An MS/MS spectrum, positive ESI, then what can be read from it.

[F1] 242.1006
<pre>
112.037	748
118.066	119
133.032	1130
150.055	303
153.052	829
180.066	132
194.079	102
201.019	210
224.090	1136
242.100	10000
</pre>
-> Fragments: 224.090 C9H15NNaO4+, 153.052 C6H10NaO3+, 112.037 C3H7NNaO2+. [M+Na]+ of C9H17NO5: pantothenic acid, CC(C)(CO)C(O)C(=O)NCCC(=O)O. (p = 0.90). Elutes at 1.1 min.
Chance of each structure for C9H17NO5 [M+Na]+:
90% pantothenic acid, CC(C)(CO)C(O)C(=O)NCCC(=O)O
10% not listed

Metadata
Organism: Mus musculus
Instrument: Q Exactive
This injection: material: feces; method: C18 reverse phase, positive ESI, Q Exactive; extract: methanol-water (4:1); treatment: normal chow diet (control); health: healthy; time: day 82
Title: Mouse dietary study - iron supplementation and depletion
